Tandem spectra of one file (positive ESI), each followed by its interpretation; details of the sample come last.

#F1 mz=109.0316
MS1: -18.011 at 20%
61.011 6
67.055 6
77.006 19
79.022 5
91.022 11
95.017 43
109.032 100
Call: The ion is C3H9O2S+. Confidence 1.00. It comes off at 17.5 min. Energy setting: 30.
Peak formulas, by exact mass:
- 109.032 C3H9O2S+ precursor
- 95.017 C2H7O2S+ (loss of CH2)
- 91.022 C3H7OS+ (loss of H2O)
- 79.022 C2H7OS+ (loss of CH2O)
- 77.006 C2H5OS+ (loss of CH4O)
- 61.011 C2H5S+ (loss of CH4O2)

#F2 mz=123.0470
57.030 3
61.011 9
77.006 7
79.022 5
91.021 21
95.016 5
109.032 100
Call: Likely formula C4H10O2S ([M+H]+, ion C4H11O2S+). Confidence 0.92. It comes off at 17.8 min. Energy setting: 30.
Candidates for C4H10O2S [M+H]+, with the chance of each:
- 0.17 1-ethylsulfonylethane, CCS(=O)(=O)CC
- 0.83 other
Peak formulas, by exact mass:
- 109.032 C3H9O2S+ (loss of CH2)
- 95.016 C2H7O2S+ (loss of C2H4)
- 91.021 C3H7OS+ (loss of CH4O)
- 79.022 C2H7OS+ (loss of C2H4O)
- 77.006 C2H5OS+ (loss of C2H6O)
- 61.011 C2H5S+ (loss of C2H6O2)

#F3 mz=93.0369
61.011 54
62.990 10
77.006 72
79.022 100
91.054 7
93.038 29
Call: Likely formula C3H8OS ([M+H]+, ion C3H9OS+). Confidence 0.94. It comes off at 17.8 min. Energy setting: 30.
Candidates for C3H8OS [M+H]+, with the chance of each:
- 0.48 C=S(C)(C)=O
- 0.03 C=[SH](=O)CC
- 0.49 other
Peak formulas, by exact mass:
- 93.038 C3H9OS+ precursor
- 79.022 C2H7OS+ (loss of CH2)
- 77.006 C2H5OS+ (loss of CH4)
- 62.990 CH3OS+ (loss of C2H6)
- 61.011 C2H5S+ (loss of CH4O)

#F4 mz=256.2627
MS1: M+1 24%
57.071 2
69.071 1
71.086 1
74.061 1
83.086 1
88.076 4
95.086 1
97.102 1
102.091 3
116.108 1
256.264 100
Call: Putatively Palmitamide (C16H33NO, [M+H]+): CCCCCCCCCCCCCCCC(N)=O Shorthand FA 16:0 amide. Chain, branch and double-bond positions are not determined. Class: Lipids and lipid-like molecules > Fatty Acyls. It comes off at 17.8 min. Energy setting: 30.
Peak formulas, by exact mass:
- 256.264 C16H34NO+ precursor
- 116.108 C6H14NO+
- 102.091 C5H12NO+
- 97.102 C7H13+
- 95.086 C7H11+
- 88.076 C4H10NO+
- 83.086 C6H11+
- 74.061 C3H8NO+
- 71.086 C5H11+
- 69.071 C5H9+
- 57.071 C4H9+

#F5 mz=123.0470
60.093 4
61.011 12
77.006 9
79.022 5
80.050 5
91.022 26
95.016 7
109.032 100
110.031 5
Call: Likely formula C4H10O2S ([M+H]+, ion C4H11O2S+). Confidence 0.92. It comes off at 18.1 min. Energy setting: 30.
Candidates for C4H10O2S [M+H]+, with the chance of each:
- 0.17 1-ethylsulfonylethane, CCS(=O)(=O)CC
- 0.83 other
Peak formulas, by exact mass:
- 109.032 C3H9O2S+ (loss of CH2)
- 95.016 C2H7O2S+ (loss of C2H4)
- 91.022 C3H7OS+ (loss of CH4O)
- 79.022 C2H7OS+ (loss of C2H4O)
- 77.006 C2H5OS+ (loss of C2H6O)
- 61.011 C2H5S+ (loss of C2H6O2)

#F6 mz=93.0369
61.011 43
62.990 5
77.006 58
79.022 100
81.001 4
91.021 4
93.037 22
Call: Likely formula C3H8OS ([M+H]+, ion C3H9OS+). Confidence 0.94. It comes off at 18.1 min. Energy setting: 30.
Candidates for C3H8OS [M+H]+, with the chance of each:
- 0.48 C=S(C)(C)=O
- 0.03 C=[SH](=O)CC
- 0.49 other
Peak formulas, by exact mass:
- 93.037 C3H9OS+ precursor
- 79.022 C2H7OS+ (loss of CH2)
- 77.006 C2H5OS+ (loss of CH4)
- 62.990 CH3OS+ (loss of C2H6)
- 61.011 C2H5S+ (loss of CH4O)

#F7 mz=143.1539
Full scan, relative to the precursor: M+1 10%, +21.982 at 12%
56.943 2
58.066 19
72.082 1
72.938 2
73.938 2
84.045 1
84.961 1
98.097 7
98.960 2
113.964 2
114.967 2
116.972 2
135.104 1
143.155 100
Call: The ion is C8H19N2+. Confidence 0.98. It comes off at 19.1 min. Energy setting: 30.
Peak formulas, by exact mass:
- 143.155 C8H19N2+ precursor
- 98.097 C6H12N+ (loss of C2H7N)
- 72.082 C4H10N+ (loss of C4H9N)
- 58.066 C3H8N+ (loss of C5H11N)

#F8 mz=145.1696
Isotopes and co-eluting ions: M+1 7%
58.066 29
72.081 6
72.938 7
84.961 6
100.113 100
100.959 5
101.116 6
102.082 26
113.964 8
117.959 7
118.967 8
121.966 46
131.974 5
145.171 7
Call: Likely formula C8H20N2 ([M+H]+, ion C8H21N2+). Class: Organonitrogen compounds. Confidence 0.91. It comes off at 19.1 min. Energy setting: 30.
Peak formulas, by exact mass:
- 145.171 C8H21N2+ precursor
- 100.113 C6H14N+ (loss of C2H7N)
- 72.081 C4H10N+ (loss of C4H11N)
- 58.066 C3H8N+ (loss of C5H13N)

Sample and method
Species: Homo sapiens
Acquired on: Agilent 6545 QTOF
Sample: extract: 80% methanol; material: breast cancer cells; strain: MDA-MB-231; genotype: KDM2B knockdown (shKDM2B); chromatography: Reversed phase; Agilent InfityLab Poroshell 120 SB-C18 (100 x 2.1mm, 2.7um)
Title: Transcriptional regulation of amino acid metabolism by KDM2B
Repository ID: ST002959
